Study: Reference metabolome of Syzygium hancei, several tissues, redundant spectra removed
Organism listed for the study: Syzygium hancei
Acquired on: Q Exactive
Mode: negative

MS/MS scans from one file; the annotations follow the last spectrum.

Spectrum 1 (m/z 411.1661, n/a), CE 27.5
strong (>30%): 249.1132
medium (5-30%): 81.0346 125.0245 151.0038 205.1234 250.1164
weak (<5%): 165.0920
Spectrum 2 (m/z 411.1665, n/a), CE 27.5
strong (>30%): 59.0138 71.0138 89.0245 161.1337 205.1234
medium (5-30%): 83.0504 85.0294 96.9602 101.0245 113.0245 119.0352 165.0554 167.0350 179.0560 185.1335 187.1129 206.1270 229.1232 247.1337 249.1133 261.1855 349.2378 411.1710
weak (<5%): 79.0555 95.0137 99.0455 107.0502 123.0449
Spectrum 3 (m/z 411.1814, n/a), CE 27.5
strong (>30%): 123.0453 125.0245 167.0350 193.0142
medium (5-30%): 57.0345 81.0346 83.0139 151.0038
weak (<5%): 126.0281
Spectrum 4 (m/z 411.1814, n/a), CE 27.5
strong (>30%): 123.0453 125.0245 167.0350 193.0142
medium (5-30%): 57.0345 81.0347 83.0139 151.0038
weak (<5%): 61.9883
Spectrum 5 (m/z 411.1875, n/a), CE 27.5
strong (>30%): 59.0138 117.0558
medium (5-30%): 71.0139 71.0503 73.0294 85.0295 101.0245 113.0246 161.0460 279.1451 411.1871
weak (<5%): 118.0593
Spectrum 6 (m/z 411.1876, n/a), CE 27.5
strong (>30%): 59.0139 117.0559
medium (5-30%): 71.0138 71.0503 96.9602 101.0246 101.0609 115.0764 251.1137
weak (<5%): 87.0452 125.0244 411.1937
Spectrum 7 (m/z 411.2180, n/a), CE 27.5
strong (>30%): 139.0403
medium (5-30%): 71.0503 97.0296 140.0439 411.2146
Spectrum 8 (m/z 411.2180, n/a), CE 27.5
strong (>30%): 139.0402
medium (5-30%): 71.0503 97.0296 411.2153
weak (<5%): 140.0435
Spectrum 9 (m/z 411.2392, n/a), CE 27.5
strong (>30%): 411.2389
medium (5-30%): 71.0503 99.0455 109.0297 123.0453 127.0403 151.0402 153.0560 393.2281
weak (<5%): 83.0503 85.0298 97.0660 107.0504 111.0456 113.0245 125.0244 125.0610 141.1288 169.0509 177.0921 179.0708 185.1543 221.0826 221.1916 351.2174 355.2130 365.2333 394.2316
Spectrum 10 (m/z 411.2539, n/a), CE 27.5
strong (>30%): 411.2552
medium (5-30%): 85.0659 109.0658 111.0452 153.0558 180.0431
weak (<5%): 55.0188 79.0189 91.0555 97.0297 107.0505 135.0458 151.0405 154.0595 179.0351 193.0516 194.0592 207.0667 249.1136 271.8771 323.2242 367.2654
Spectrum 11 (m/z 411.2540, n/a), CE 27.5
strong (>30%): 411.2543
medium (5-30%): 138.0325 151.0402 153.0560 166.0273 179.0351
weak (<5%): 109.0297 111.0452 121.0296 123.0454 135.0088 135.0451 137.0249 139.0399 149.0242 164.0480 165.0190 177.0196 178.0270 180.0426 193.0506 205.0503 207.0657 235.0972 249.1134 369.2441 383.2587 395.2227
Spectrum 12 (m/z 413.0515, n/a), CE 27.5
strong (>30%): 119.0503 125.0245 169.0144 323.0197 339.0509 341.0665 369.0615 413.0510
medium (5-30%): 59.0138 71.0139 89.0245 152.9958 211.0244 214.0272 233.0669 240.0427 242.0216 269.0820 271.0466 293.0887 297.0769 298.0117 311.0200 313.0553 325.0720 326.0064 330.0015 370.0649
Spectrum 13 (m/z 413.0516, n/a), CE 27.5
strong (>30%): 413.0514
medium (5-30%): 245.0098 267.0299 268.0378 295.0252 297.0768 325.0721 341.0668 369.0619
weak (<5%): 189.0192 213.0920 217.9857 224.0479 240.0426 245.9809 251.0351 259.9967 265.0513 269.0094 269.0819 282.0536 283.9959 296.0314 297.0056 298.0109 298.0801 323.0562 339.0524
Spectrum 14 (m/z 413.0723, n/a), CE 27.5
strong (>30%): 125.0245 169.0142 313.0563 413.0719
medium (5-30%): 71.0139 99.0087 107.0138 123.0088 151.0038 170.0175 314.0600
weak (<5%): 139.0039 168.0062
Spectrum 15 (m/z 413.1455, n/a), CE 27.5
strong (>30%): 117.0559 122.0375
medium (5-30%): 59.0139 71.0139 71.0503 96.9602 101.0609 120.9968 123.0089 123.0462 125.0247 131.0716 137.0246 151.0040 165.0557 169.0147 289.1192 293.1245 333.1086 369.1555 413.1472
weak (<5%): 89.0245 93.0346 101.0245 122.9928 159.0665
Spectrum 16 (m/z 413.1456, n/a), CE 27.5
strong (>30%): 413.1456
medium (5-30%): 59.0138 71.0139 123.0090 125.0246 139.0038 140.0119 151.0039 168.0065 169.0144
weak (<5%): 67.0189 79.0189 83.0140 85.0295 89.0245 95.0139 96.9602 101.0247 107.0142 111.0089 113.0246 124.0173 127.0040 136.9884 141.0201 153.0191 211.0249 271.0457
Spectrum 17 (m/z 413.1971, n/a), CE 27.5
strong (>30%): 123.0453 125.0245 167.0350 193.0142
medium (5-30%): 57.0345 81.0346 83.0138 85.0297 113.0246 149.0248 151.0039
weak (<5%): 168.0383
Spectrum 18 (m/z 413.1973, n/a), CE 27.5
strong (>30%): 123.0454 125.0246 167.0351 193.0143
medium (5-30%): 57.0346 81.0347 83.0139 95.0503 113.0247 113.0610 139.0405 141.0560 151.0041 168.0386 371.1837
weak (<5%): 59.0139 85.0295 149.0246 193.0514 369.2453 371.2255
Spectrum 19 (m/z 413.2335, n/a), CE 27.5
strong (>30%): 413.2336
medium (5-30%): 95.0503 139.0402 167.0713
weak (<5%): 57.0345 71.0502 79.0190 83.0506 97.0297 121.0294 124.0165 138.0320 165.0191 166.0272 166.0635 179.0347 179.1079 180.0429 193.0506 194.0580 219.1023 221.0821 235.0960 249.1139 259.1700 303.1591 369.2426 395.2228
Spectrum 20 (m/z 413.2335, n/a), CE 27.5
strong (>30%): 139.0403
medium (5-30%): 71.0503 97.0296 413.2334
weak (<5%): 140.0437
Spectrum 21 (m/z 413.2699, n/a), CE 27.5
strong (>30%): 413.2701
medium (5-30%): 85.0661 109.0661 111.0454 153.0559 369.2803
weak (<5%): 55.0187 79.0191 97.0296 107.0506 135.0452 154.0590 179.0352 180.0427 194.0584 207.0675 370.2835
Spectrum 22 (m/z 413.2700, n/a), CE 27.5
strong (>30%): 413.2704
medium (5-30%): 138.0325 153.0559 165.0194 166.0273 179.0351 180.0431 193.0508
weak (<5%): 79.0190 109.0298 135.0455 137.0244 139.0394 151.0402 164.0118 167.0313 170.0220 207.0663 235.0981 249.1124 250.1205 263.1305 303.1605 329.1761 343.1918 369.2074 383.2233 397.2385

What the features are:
1 (411.1661): C20H27O9-; most likely C20H28O9 as [M-H]-. No structure assigned. Likely class: Organooxygen compounds. Estimated probability 0.96.
Structure candidates for C20H28O9 [M-H]-, most likely first: CCC=CCCCC(=O)c1c(O)cc(O)cc1OC1OC(CO)C(O)C(O)C1O (in silico) 0.10; CCC=CCCCC(=O)c1c(O)cc(OC2OC(CO)C(O)C(O)C2O)cc1O (in silico) 0.05; not listed 0.85
Peak assignments: 81.0346 C5H5O-; 125.0245 C6H5O3-; 165.0920 C10H13O2-; 205.1234 C13H17O2-; 249.1132 C14H17O4-
2 (411.1665): C20H27O9-; most likely C20H28O9 as [M-H]-. No structure assigned.
Peak assignments: 59.0138 C2H3O2-; 71.0138 C3H3O2-; 79.0555 C6H7-; 83.0504 C5H7O-; 85.0294 C4H5O2-; 89.0245 C3H5O3-; 95.0137 C5H3O2-; 99.0455 C5H7O2-; 101.0245 C4H5O3-; 107.0502 C7H7O-; 113.0245 C5H5O3-; 119.0352 C4H7O4-; 123.0449 C7H7O2-; 161.1337 C12H17-; 165.0554 C9H9O3-; 167.0350 C8H7O4-; 179.0560 C6H11O6-; 185.1335 C14H17-; 187.1129 C13H15O-; 205.1234 C13H17O2-; 229.1232 C15H17O2-; 247.1337 C15H19O3-; 249.1133 C14H17O4-; 261.1855 C17H25O2-; 411.1710 precursor
3 (411.1814): C24H27O6-; most likely C24H28O6 as [M-H]-. No structure assigned. Estimated probability 0.93.
Peak assignments: 57.0345 C3H5O-; 81.0346 C5H5O-; 83.0139 C4H3O2-; 123.0453 C7H7O2-; 125.0245 C6H5O3-; 167.0350 C8H7O4-; 193.0142 C9H5O5-
4 (411.1814): C24H27O6-; most likely C24H28O6 as [M-H]-. No structure assigned.
Peak assignments: 57.0345 C3H5O-; 81.0347 C5H5O-; 83.0139 C4H3O2-; 123.0453 C7H7O2-; 125.0245 C6H5O3-; 167.0350 C8H7O4-; 193.0142 C9H5O5-
5 (411.1875): The ion is C17H31O11-. Estimated probability 0.98.
Peak assignments: 59.0138 C2H3O2-; 71.0139 C3H3O2-; 71.0503 C4H7O-; 73.0294 C3H5O2-; 85.0295 C4H5O2-; 101.0245 C4H5O3-; 113.0246 C5H5O3-; 117.0558 C5H9O3-; 161.0460 C6H9O5-; 279.1451 C12H23O7-; 411.1871 precursor
6 (411.1876): The ion is C17H31O11-.
Peak assignments: 59.0139 C2H3O2-; 71.0138 C3H3O2-; 71.0503 C4H7O-; 87.0452 C4H7O2-; 101.0246 C4H5O3-; 101.0609 C5H9O2-; 115.0764 C6H11O2-; 117.0559 C5H9O3-; 125.0244 C6H5O3-; 251.1137 C10H19O7-
7 (411.2180): C25H31O5-; most likely C25H32O5 as [M-H]-. No structure assigned. Estimated probability 0.86.
Peak assignments: 71.0503 C4H7O-; 97.0296 C5H5O2-; 139.0403 C7H7O3-; 411.2146 precursor
8 (411.2180): C25H31O5-; most likely C25H32O5 as [M-H]-. No structure assigned.
Peak assignments: 71.0503 C4H7O-; 97.0296 C5H5O2-; 139.0402 C7H7O3-; 411.2153 precursor
9 (411.2392): The ion is C22H35O7-. Estimated probability 1.00.
Peak assignments: 71.0503 C4H7O-; 83.0503 C5H7O-; 85.0298 C4H5O2-; 97.0660 C6H9O-; 99.0455 C5H7O2-; 107.0504 C7H7O-; 109.0297 C6H5O2-; 111.0456 C6H7O2-; 113.0245 C5H5O3-; 123.0453 C7H7O2-; 125.0244 C6H5O3-; 125.0610 C7H9O2-; 127.0403 C6H7O3-; 141.1288 C9H17O-; 151.0402 C8H7O3-; 153.0560 C8H9O3-; 169.0509 C8H9O4-; 177.0921 C11H13O2-; 179.0708 C10H11O3-; 185.1543 C11H21O2-; 221.0826 C12H13O4-; 221.1916 C15H25O-; 351.2174 C20H31O5- (C2H4O2 lost); 355.2130 C19H31O6- (C3H4O lost); 365.2333 C21H33O5- (CH2O2 lost); 393.2281 C22H33O6- (H2O lost); 411.2389 precursor
10 (411.2539): C26H35O4-; most likely C26H36O4 as [M-H]-. No structure assigned. Estimated probability 0.99.
Structure candidates for C26H36O4 [M-H]-, most likely first: CCC=CCC=CCC=CCC=CCCCCC(=O)c1c(O)c(C)c(O)c(C)c1O (in silico) 0.16; not listed 0.84
Peak assignments: 55.0188 C3H3O-; 79.0189 C5H3O-; 85.0659 C5H9O-; 91.0555 C7H7-; 97.0297 C5H5O2-; 107.0505 C7H7O-; 109.0658 C7H9O-; 111.0452 C6H7O2-; 135.0458 C8H7O2-; 151.0405 C8H7O3-; 153.0558 C8H9O3-; 179.0351 C9H7O4-; 180.0431 C9H8O4-•; 193.0516 C10H9O4-; 207.0667 C11H11O4-; 249.1136 C14H17O4-; 323.2242 C19H31O4- (C7H4 lost); 367.2654 C25H35O2- (CO2 lost); 411.2552 precursor
11 (411.2540): C26H35O4-; most likely C26H36O4 as [M-H]-. No structure assigned. Likely class: Organooxygen compounds.
Peak assignments: 109.0297 C6H5O2-; 111.0452 C6H7O2-; 121.0296 C7H5O2-; 123.0454 C7H7O2-; 135.0451 C8H7O2-; 137.0249 C7H5O3-; 138.0325 C7H6O3-•; 139.0399 C7H7O3-; 149.0242 C8H5O3-; 151.0402 C8H7O3-; 153.0560 C8H9O3-; 164.0480 C9H8O3-•; 165.0190 C8H5O4-; 166.0273 C8H6O4-•; 177.0196 C9H5O4-; 178.0270 C9H6O4-•; 179.0351 C9H7O4-; 180.0426 C9H8O4-•; 193.0506 C10H9O4-; 205.0503 C11H9O4-; 207.0657 C11H11O4-; 235.0972 C13H15O4-; 249.1134 C14H17O4-; 369.2441 C24H33O3- (C2H2O lost); 395.2227 C25H31O4- (CH4 lost); 411.2543 precursor
12 (413.0515): C20H13O10-; most likely C20H14O10 as [M-H]-. No structure assigned.
Peak assignments: 59.0138 C2H3O2-; 71.0139 C3H3O2-; 119.0503 C8H7O-; 125.0245 C6H5O3-; 169.0144 C7H5O5-; 211.0244 C9H7O6-; 297.0769 C17H13O5-; 325.0720 C18H13O6- (C2O4 lost); 339.0509 C18H11O7- (C2H2O3 lost); 341.0665 C18H13O7- (C2O3 lost); 369.0615 C19H13O8- (CO2 lost); 413.0510 precursor
13 (413.0516): C20H13O10-; most likely C20H14O10 as [M-H]-. No structure assigned.
Peak assignments: 240.0426 C14H8O4-•; 265.0513 C16H9O4-; 268.0378 C15H8O5-•; 297.0768 C17H13O5-; 323.0562 C18H11O6- (C2H2O4 lost); 325.0721 C18H13O6- (C2O4 lost); 339.0524 C18H11O7- (C2H2O3 lost); 341.0668 C18H13O7- (C2O3 lost); 369.0619 C19H13O8- (CO2 lost); 413.0514 precursor
14 (413.0723): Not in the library, but it fragments like Eucalmaidin B (CC(C)(O)C1CC=C(C(=O)OCC2OC(Oc3c(O)cc(C(=O)O)cc3O)C(O)C(O)C2O)CC1) offset by -84.0939 = -C6H12. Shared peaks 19, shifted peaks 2. That gives C17H18O12 ([M-H]-). The link is tentative.
Peak assignments: 71.0139 C3H3O2-; 99.0087 C4H3O3-; 125.0245 C6H5O3-; 169.0142 C7H5O5-; 313.0563 C13H13O9-; 413.0719 precursor
15 (413.1455): C19H25O10-; most likely C19H26O10 as [M-H]-. No structure assigned.
Peak assignments: 59.0139 C2H3O2-; 71.0139 C3H3O2-; 71.0503 C4H7O-; 89.0245 C3H5O3-; 93.0346 C6H5O-; 101.0245 C4H5O3-; 101.0609 C5H9O2-; 117.0559 C5H9O3-; 122.0375 C7H6O2-•; 122.9928 C2H3O6-; 123.0462 C7H7O2-; 125.0247 C6H5O3-; 131.0716 C6H11O3-; 137.0246 C7H5O3-; 159.0665 C7H11O4-; 165.0557 C9H9O3-; 169.0147 C7H5O5-; 293.1245 C12H21O8-; 369.1555 C18H25O8- (CO2 lost); 413.1472 precursor
16 (413.1456): C19H25O10-; most likely C19H26O10 as [M-H]-. No structure assigned. Estimated probability 1.00.
Structure candidates for C19H26O10 [M-H]-, most likely first: CCC=CCCOC1OC(COC(=O)c2cc(O)c(O)c(O)c2)C(O)C(O)C1O (in silico) 0.14; not listed 0.86
Peak assignments: 59.0138 C2H3O2-; 67.0189 C4H3O-; 71.0139 C3H3O2-; 79.0189 C5H3O-; 83.0140 C4H3O2-; 85.0295 C4H5O2-; 89.0245 C3H5O3-; 95.0139 C5H3O2-; 101.0247 C4H5O3-; 111.0089 C5H3O3-; 113.0246 C5H5O3-; 124.0173 C6H4O3-•; 125.0246 C6H5O3-; 127.0040 C5H3O4-; 140.0119 C6H4O4-•; 141.0201 C6H5O4-; 153.0191 C7H5O4-; 168.0065 C7H4O5-•; 169.0144 C7H5O5-; 211.0249 C9H7O6-; 271.0457 C11H11O8-; 413.1456 precursor
17 (413.1971): C24H29O6-; most likely C24H30O6 as [M-H]-. No structure assigned. Estimated probability 0.86.
Peak assignments: 57.0345 C3H5O-; 81.0346 C5H5O-; 83.0138 C4H3O2-; 85.0297 C4H5O2-; 113.0246 C5H5O3-; 123.0453 C7H7O2-; 125.0245 C6H5O3-; 149.0248 C8H5O3-; 167.0350 C8H7O4-; 193.0142 C9H5O5-
18 (413.1973): C24H29O6-; most likely C24H30O6 as [M-H]-. No structure assigned. Estimated probability 0.86.
Peak assignments: 57.0346 C3H5O-; 59.0139 C2H3O2-; 81.0347 C5H5O-; 83.0139 C4H3O2-; 85.0295 C4H5O2-; 95.0503 C6H7O-; 113.0247 C5H5O3-; 113.0610 C6H9O2-; 123.0454 C7H7O2-; 125.0246 C6H5O3-; 139.0405 C7H7O3-; 141.0560 C7H9O3-; 149.0246 C8H5O3-; 167.0351 C8H7O4-; 193.0143 C9H5O5-; 193.0514 C10H9O4-
19 (413.2335): The ion is C25H33O5-.
Peak assignments: 57.0345 C3H5O-; 71.0502 C4H7O-; 79.0190 C5H3O-; 83.0506 C5H7O-; 95.0503 C6H7O-; 97.0297 C5H5O2-; 121.0294 C7H5O2-; 139.0402 C7H7O3-; 165.0191 C8H5O4-; 166.0272 C8H6O4-•; 166.0635 C9H10O3-•; 167.0713 C9H11O3-; 179.0347 C9H7O4-; 179.1079 C11H15O2-; 193.0506 C10H9O4-; 219.1023 C13H15O3-; 221.0821 C12H13O4-; 249.1139 C14H17O4-; 259.1700 C17H23O2-; 395.2228 C25H31O4- (H2O lost); 413.2336 precursor
20 (413.2335): The ion is C25H33O5-. Estimated probability 0.97.
Peak assignments: 71.0503 C4H7O-; 97.0296 C5H5O2-; 139.0403 C7H7O3-; 413.2334 precursor
21 (413.2699): C26H37O4-; most likely C26H38O4 as [M-H]-. No structure assigned.
Structure candidates for C26H38O4 [M-H]-, most likely first: CCC=CCC=CCC=CCCCCCCCC(=O)c1c(O)c(C)c(O)c(C)c1O (in silico) 0.18; not listed 0.82
Peak assignments: 55.0187 C3H3O-; 79.0191 C5H3O-; 85.0661 C5H9O-; 97.0296 C5H5O2-; 107.0506 C7H7O-; 109.0661 C7H9O-; 111.0454 C6H7O2-; 135.0452 C8H7O2-; 153.0559 C8H9O3-; 179.0352 C9H7O4-; 180.0427 C9H8O4-•; 207.0675 C11H11O4-; 369.2803 C25H37O2- (CO2 lost); 413.2701 precursor
22 (413.2700): C26H37O4-; most likely C26H38O4 as [M-H]-. No structure assigned. Estimated probability 0.77.
Peak assignments: 79.0190 C5H3O-; 109.0298 C6H5O2-; 135.0455 C8H7O2-; 137.0244 C7H5O3-; 138.0325 C7H6O3-•; 139.0394 C7H7O3-; 151.0402 C8H7O3-; 153.0559 C8H9O3-; 165.0194 C8H5O4-; 166.0273 C8H6O4-•; 179.0351 C9H7O4-; 180.0431 C9H8O4-•; 193.0508 C10H9O4-; 207.0663 C11H11O4-; 235.0981 C13H15O4-; 303.1605 C18H23O4-; 329.1761 C20H25O4- (C6H12 lost); 343.1918 C21H27O4- (C5H10 lost); 369.2074 C23H29O4- (C3H8 lost); 383.2233 C24H31O4- (C2H6 lost); 397.2385 C25H33O4- (CH4 lost); 413.2704 precursor
